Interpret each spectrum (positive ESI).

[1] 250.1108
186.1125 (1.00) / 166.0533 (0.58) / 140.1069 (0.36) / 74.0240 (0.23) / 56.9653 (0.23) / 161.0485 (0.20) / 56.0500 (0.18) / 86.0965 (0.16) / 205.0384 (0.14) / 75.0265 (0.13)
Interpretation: C10H20NO4S+; most likely C10H19NO4S as [M+H]+. No structure assigned. Class: Carboxylic acids and derivatives. (p = 0.94). Retention 1.3 min.
Assigned peaks: m/z 56.0500 C3H6N+; m/z 74.0240 C2H4NO2+; m/z 75.0265 C3H7S+; m/z 86.0965 C5H12N+; m/z 140.1069 C8H14NO+; m/z 166.0533 C5H12NO3S+ (C5H8O lost); m/z 186.1125 C9H16NO3+ (CH4OS lost)
Possible structures for C10H19NO4S [M+H]+ (probability): CCCCC(=O)NC(CCS(C)=O)C(=O)O (in silico), p=0.12; other, p=0.88

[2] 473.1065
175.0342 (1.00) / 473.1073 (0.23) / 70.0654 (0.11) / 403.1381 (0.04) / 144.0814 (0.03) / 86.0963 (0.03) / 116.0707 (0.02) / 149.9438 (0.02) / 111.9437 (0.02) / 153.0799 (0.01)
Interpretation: Not annotated. Retention 1.3 min.

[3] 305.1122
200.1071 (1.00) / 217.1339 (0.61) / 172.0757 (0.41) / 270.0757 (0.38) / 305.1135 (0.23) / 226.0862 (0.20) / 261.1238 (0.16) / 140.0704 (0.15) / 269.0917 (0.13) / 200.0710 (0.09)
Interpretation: Composition C15H17N2O5+; not identified further. (p = 0.93). Retention 1.3 min.
Assigned peaks: m/z 140.0704 C7H10NO2+; m/z 172.0757 C11H10NO+; m/z 200.0710 C12H10NO2+; m/z 200.1071 C13H14NO+; m/z 217.1339 C13H17N2O+ (C2O4 lost); m/z 226.0862 C14H12NO2+ (CH5NO3 lost); m/z 261.1238 C14H17N2O3+ (CO2 lost); m/z 269.0917 C15H13N2O3+ (2 H2O lost); m/z 270.0757 C15H12NO4+ (H2O + NH3 lost); m/z 305.1135 C15H17N2O5+ precursor

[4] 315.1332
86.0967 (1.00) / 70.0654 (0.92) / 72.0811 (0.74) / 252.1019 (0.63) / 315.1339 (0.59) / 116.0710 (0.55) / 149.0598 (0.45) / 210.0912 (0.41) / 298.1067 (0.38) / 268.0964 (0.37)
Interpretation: Composition C17H19N2O4+; not identified further. (p = 0.97). Retention 1.3 min.
Assigned peaks: m/z 70.0654 C4H8N+; m/z 72.0811 C4H10N+; m/z 86.0967 C5H12N+; m/z 116.0710 C5H10NO2+; m/z 149.0598 C9H9O2+; m/z 210.0912 C14H12NO+; m/z 252.1019 C16H14NO2+ (CH5NO2 lost); m/z 268.0964 C16H14NO3+ (CH5NO lost); m/z 298.1067 C17H16NO4+ (NH3 lost); m/z 315.1339 C17H19N2O4+ precursor

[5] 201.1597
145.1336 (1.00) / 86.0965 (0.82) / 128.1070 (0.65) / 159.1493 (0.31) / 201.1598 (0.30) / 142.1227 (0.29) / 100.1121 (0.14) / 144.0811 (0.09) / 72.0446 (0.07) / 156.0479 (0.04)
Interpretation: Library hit: CCC(=O)NCCCCCNC(C)=O; C10H20N2O2; [M+H]+. Retention 1.3 min.
Assigned peaks: m/z 72.0446 C3H6NO+; m/z 86.0965 C5H12N+; m/z 128.1070 C7H14NO+ (C3H7NO lost); m/z 142.1227 C8H16NO+ (*CCCCCNC(=O)CC); m/z 145.1336 C7H17N2O+ (*NCCCCCNC(C)=O); m/z 159.1493 C8H19N2O+ (C2H2O lost); m/z 201.1598 C10H21N2O2+ precursor

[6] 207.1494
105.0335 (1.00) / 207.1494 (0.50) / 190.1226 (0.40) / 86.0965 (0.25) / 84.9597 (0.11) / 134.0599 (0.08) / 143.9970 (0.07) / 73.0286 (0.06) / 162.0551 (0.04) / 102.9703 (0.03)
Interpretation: C12H19N2O+; most likely C12H18N2O as [M+H]+. No structure assigned. (p = 0.94). Retention 1.3 min.
Assigned peaks: m/z 86.0965 C5H12N+; m/z 105.0335 C7H5O+; m/z 134.0599 C8H8NO+ (C4H11N lost); m/z 190.1226 C12H16NO+ (NH3 lost); m/z 207.1494 C12H19N2O+ precursor
Possible structures for C12H18N2O [M+H]+ (probability): N-(5-aminopentyl)benzamide, NCCCCCNC(=O)c1ccccc1, p=0.08; CNCCCCN=C(O)c1ccccc1 (in silico), p=0.03; other, p=0.89

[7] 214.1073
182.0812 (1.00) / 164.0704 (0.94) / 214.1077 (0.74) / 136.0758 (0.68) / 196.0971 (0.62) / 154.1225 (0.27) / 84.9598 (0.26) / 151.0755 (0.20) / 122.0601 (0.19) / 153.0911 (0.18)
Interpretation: C10H16NO4+; most likely C10H15NO4 as [M+H]+. No structure assigned. (p = 0.93). Retention 1.3 min.
Assigned peaks: m/z 122.0601 C7H8NO+ (C3H8O3 lost); m/z 136.0758 C8H10NO+ (C2H6O3 lost); m/z 151.0755 C9H11O2+ (CH5NO2 lost); m/z 153.0911 C9H13O2+ (CH3NO2 lost); m/z 164.0704 C9H10NO2+ (CH6O2 lost); m/z 182.0812 C9H12NO3+ (CH4O lost); m/z 196.0971 C10H14NO3+ (H2O lost); m/z 214.1077 C10H16NO4+ precursor

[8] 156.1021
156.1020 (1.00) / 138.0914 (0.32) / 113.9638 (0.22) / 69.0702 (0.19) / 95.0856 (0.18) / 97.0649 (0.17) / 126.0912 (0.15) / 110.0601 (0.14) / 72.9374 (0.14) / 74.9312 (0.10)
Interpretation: Composition C8H14NO2+; not identified further. (p = 0.92). Retention 1.4 min.
Assigned peaks: m/z 69.0702 C5H9+ (C3H5NO2 lost); m/z 95.0856 C7H11+ (CH3NO2 lost); m/z 97.0649 C6H9O+ (C2H5NO lost); m/z 110.0601 C6H8NO+ (C2H6O lost); m/z 126.0912 C7H12NO+ (CH2O lost); m/z 138.0914 C8H12NO+ (H2O lost); m/z 156.1020 C8H14NO2+ precursor

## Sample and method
Source given for the study: environmental samples
Instrument: Q Exactive
Preparation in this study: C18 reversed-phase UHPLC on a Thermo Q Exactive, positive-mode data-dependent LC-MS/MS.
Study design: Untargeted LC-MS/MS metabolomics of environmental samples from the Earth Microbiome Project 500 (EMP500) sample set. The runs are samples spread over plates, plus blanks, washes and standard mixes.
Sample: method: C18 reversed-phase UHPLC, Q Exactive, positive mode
Data set: EMP 500 Metabolomics
Tags: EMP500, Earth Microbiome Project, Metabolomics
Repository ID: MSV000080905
